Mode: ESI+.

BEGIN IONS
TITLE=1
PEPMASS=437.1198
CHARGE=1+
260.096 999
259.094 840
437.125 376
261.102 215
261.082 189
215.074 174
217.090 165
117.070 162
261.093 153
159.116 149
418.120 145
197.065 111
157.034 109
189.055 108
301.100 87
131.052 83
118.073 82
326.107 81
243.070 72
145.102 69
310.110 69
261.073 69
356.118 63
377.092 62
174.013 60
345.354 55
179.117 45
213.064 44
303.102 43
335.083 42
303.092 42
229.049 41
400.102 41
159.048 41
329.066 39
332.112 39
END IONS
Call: Likely formula C19H26O9 ([M+K]+, ion C19H26KO9+). Another ion of the same compound would help confirm this. Retention 243 s. Energy setting: 15.
Peaks:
- 117.070 C9H9+
- 145.102 C11H13+
- 157.034 C3H9O7+
- 159.116 C12H15+
- 189.055 C11H9O3+
- 197.065 C6H13O7+
- 243.070 C7H15O9+
- 259.094 C10H20KO5+
- 261.073 C9H18KO6+
- 261.093 C18H13O2+
- 303.102 C15H20KO4+
- 437.125 C19H26KO9+ (precursor)

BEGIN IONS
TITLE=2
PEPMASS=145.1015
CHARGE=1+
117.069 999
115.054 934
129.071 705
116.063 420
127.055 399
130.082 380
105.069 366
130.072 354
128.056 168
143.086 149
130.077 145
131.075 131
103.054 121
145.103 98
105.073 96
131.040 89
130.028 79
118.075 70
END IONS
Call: Composition C11H13+; not identified further. Retention 251 s. Energy setting: 15.
Peaks:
- 103.054 C8H7+ (C3H6 lost)
- 105.069 C8H9+ (C3H4 lost)
- 115.054 C9H7+ (C2H6 lost)
- 117.069 C9H9+ (C2H4 lost)
- 129.071 C10H9+ (CH4 lost)
- 145.103 C11H13+ (precursor)

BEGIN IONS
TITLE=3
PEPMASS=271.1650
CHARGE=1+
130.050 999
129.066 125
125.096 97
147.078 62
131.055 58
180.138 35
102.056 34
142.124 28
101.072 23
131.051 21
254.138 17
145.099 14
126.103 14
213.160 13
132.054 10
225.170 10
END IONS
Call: Likely formula C13H22N2O4 ([M+H]+, ion C13H23N2O4+). Class: Carboxylic acids and derivatives. Retention 259 s. Energy setting: 15.
Peaks:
- 125.096 C8H13O+
- 129.066 C5H9N2O2+
- 130.050 C5H8NO3+
- 147.078 C5H11N2O3+

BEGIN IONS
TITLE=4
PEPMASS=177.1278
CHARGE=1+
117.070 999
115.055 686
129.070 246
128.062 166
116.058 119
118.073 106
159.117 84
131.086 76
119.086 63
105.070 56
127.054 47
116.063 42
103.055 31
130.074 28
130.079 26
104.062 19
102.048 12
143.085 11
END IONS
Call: Composition C12H17O+; not identified further. Retention 266 s. Energy setting: 15.
Peaks:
- 105.070 C8H9+ (C4H8O lost)
- 115.055 C9H7+ (C3H10O lost)
- 117.070 C9H9+ (C3H8O lost)
- 119.086 C9H11+ (C3H6O lost)
- 129.070 C10H9+ (C2H8O lost)
- 131.086 C10H11+ (C2H6O lost)
- 159.117 C12H15+ (H2O lost)

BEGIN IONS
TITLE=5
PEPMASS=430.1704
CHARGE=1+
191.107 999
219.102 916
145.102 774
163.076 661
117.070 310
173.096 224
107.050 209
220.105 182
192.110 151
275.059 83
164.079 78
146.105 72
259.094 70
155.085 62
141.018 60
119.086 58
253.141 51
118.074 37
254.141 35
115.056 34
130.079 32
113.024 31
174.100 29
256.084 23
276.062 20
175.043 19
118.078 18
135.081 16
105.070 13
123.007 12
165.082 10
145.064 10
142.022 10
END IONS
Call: Likely formula C19H24O10 ([M+NH4]+, ion C19H28NO10+). Retention 267 s. Energy setting: 15.
Peaks:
- 107.050 C7H7O+
- 117.070 C9H9+
- 119.086 C9H11+
- 141.018 C6H5O4+
- 145.102 C11H13+
- 155.085 C12H11+
- 163.076 C10H11O2+
- 173.096 C12H13O+
- 191.107 C12H15O2+
- 219.102 C13H15O3+

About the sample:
Mass spectrometer: Waters SYNAPT G2-S
